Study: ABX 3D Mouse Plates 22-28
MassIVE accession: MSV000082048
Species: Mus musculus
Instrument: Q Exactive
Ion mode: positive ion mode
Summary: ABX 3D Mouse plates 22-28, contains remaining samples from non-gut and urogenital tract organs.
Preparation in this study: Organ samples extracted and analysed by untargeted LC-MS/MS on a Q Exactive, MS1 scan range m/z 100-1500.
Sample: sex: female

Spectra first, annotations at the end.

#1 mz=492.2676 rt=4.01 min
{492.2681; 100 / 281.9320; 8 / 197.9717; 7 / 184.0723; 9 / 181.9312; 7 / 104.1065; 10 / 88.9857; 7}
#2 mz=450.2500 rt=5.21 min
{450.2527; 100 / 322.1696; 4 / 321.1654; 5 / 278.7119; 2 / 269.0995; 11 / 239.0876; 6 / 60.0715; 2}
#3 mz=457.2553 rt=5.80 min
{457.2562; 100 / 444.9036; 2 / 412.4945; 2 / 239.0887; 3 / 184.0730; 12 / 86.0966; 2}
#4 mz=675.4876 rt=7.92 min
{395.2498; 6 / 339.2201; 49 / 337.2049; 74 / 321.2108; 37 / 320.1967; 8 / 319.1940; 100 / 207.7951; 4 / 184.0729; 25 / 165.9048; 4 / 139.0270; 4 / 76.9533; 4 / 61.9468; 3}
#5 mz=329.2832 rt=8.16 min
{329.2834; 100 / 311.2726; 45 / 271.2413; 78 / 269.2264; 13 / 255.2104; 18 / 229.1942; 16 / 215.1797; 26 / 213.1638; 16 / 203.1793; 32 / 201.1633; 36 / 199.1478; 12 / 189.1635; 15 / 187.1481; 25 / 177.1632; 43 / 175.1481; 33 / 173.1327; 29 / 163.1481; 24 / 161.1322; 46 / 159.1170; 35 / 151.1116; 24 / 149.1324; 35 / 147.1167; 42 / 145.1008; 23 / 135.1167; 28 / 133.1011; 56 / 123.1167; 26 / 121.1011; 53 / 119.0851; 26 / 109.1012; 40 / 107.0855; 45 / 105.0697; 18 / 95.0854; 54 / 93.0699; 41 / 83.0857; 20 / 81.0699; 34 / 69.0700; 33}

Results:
1 (492.2676): No confident match or formula.
2 (450.2500): Unassigned.
3 (457.2553): Not annotated.
4 (675.4876): Unknown.
5 (329.2832): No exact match. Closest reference: 24-oxocholesterol (LMST01010133), CC(C)C(=O)CCC(C)C1CCC2C3CC=C4CC(O)CCC4(C)C3CCC12C ([M+H-H2O]+ 383.3308), shifted by -54.0470 (-C4H6). That gives C23H37O+. Treat the relationship as a lead only.
Peak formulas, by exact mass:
329.2834: C23H37O+ (precursor)
311.2726: C23H35+ (H2O lost)
255.2104: C19H27+ (C4H10O lost)
229.1942: C17H25+
215.1797: C16H23+
213.1638: C16H21+
203.1793: C15H23+
201.1633: C15H21+
199.1478: C15H19+
189.1635: C14H21+
187.1481: C14H19+
177.1632: C13H21+
175.1481: C13H19+
173.1327: C13H17+
163.1481: C12H19+
161.1322: C12H17+
159.1170: C12H15+
151.1116: C10H15O+
149.1324: C11H17+
147.1167: C11H15+
145.1008: C11H13+
135.1167: C10H15+
133.1011: C10H13+
123.1167: C9H15+
121.1011: C9H13+
119.0851: C9H11+
109.1012: C8H13+
107.0855: C8H11+
105.0697: C8H9+
95.0854: C7H11+
93.0699: C7H9+
83.0857: C6H11+
81.0699: C6H9+
69.0700: C5H9+
